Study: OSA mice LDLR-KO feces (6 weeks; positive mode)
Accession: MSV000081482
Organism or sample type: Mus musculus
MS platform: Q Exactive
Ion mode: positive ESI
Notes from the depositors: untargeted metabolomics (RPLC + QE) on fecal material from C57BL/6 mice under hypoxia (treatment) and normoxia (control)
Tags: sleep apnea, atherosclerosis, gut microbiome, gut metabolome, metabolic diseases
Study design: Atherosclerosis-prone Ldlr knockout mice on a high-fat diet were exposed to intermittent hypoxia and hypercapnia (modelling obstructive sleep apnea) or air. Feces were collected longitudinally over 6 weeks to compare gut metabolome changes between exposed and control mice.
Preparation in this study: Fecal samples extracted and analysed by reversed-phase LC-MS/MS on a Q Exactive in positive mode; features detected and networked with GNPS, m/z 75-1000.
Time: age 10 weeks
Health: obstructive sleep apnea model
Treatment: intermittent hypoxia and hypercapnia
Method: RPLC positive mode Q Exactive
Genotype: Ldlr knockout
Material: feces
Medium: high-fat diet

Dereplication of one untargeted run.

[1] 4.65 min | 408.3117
[81.070,33] C6H9+;[95.086,27] C7H11+;
[107.087,25] C8H11+;[109.101,23] C8H13+;
[121.101,23];[133.102,22] C10H13+;
[135.081,26];[135.117,20] C10H15+;
[145.101,19] C11H13+;[147.117,22] C11H15+;
[159.117,24] C12H15+;[161.132,21] C12H17+;
[175.112,26];[215.180,20] C16H23+ (loss of C8H19NO4);
[309.257,31] C23H33+ (loss of CH9NO4);[327.268,47];
[337.252,25] C24H33O+ (loss of H9NO3);[355.263,92] C24H35O2+ (loss of 2 H2O + NH3);
[356.267,31];[373.274,100] C24H37O3+ (loss of H2O + NH3);
[374.277,34];[391.285,33] C24H39O4+ (loss of NH3)
-> [M+NH4]+ of C24H38O4. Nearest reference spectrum 12-Ketolithocholic acid, CC(CCC(=O)O)C1CCC2C3CCC4CC(O)CCC4(C)C3CC(=O)C12C; the fit is partial, so an isomer is as likely. Compound class: Steroids and steroid derivatives.

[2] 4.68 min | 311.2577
[67.055,63] C5H7+;[69.070,27] C5H9+;
[71.086,29] C5H11+;[81.070,98] C6H9+;
[83.086,25] C6H11+;[85.101,57] C6H13+;
[93.070,34] C7H9+;[95.086,100] C7H11+;
[97.101,19] C7H13+;[99.081,28] C6H11O+;
[107.086,31] C8H11+;[109.101,50] C8H13+;
[113.096,66] C7H13O+ (loss of C12H22O2);[121.101,38];
[123.117,30] C9H15+ (loss of C10H20O3);[133.101,41] C10H13+ (loss of C9H22O3);
[135.117,30] C10H15+ (loss of C9H20O3);[147.117,28] C11H15+ (loss of C8H20O3);
[149.133,27] C11H17+ (loss of C8H18O3);[243.210,21] C18H27+ (loss of CH8O3);
[261.221,29] C18H29O+ (loss of CH6O2);[279.232,77] C18H31O2+ (loss of CH4O)
-> Composition C19H35O3+; not identified further. Confidence 1.00.

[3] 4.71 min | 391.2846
[81.070,33] C6H9+;[95.086,29] C7H11+;
[105.070,26] C8H9+;[107.086,20] C8H11+;
[109.101,18] C8H13+;[121.101,20];
[133.101,28] C10H13+;[135.117,19] C10H15+;
[145.101,19] C11H13+;[147.117,21] C11H15+;
[149.024,69] C8H5O3+;[159.117,63] C12H15+;
[161.133,22] C12H17+;[173.133,17] C13H17+;
[279.232,31] C18H31O2+ (loss of C6H8O2);[293.248,16] C19H33O2+ (loss of C5H6O2);
[311.258,22] C19H35O3+ (loss of C5H4O);[337.252,22] C24H33O+ (loss of 3 H2O);
[355.263,100] C24H35O2+ (loss of 2 H2O);[356.267,35];
[373.274,55] C24H37O3+ (loss of H2O);[374.277,17]
-> Composition C24H39O4+; not identified further. Likely class: Steroids and steroid derivatives. Confidence 1.00.

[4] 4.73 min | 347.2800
[67.055,48] C5H7+;[69.070,15] C5H9+;
[81.070,86] C6H9+;[85.101,28] C6H13+;
[93.070,16] C7H9+;[95.086,78] C7H11+;
[107.086,17] C8H11+;[109.101,40] C8H13+;
[113.096,36] C7H13O+;[121.101,27];
[123.117,31] C9H15+;[133.101,24] C10H13+;
[135.117,19] C10H15+;[137.133,25] C10H17+;
[149.133,25] C11H17+ (loss of C8H22O5);[173.132,16] C13H17+ (loss of C6H22O5);
[243.211,26] C18H27+ (loss of CH12O5);[261.221,32] C18H29O+ (loss of CH10O4);
[279.231,100] C18H31O2+ (loss of CH8O3);[280.235,25];
[293.247,35] C19H33O2+ (loss of 3 H2O);[311.257,18] C19H35O3+ (loss of 2 H2O)
-> C19H39O5+; most likely C19H38O5 as [M+H]+. No structure assigned. Likely class: Fatty Acyls. Confidence 0.98.
Candidates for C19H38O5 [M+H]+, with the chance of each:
  methyl (9S,12S,13S)-9,12,13-trihydroxyoctadecanoate, CCCCCC(O)C(O)CCC(O)CCCCCCCC(=O)OC (0.30)
  methyl 9,10,13-trihydroxyoctadecanoate, CCCCCC(O)CCC(O)C(O)CCCCCCCC(=O)OC (0.05)
  methyl 9,10,12-trihydroxyoctadecanoate, CCCCCCC(O)CC(O)C(O)CCCCCCCC(=O)OC (0.03)
  CCCCCC(O)C(O)CC(O)CCCCCCCCC(=O)OC (in silico) (0.03)
  not listed (0.59)

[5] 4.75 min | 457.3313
[81.070,42] C6H9+;[95.086,94] C7H11+;
[107.086,55] C8H11+;[109.101,45] C8H13+;
[119.086,62] C9H11+;[121.101,48];
[133.101,50] C10H13+;[145.101,43] C11H13+;
[147.117,53] C11H15+;[159.117,47] C12H15+;
[161.133,55] C12H17+;[163.148,59] C12H19+;
[171.117,46] C13H15+;[173.133,54] C13H17+;
[175.148,64] C13H19+;[187.148,100] C14H19+;
[189.164,55] C14H21+;[201.164,50] C15H21+;
[227.180,79];[233.154,86] C15H21O2+;
[273.185,40];[439.321,54] C29H43O3+ (loss of H2O)
-> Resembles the [M+H]+ spectrum of Betulonic acid (C=C(C)C1CCC2(C(=O)O)CCC3(C)C(CCC4C5(C)CCC(=O)C(C)(C)C5CCC43C)C12, m/z 455.3520); the precursor differs by +O -CH2. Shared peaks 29, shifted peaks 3. So [M+H]+ of C29H44O4. The formula is firmer than the structure.
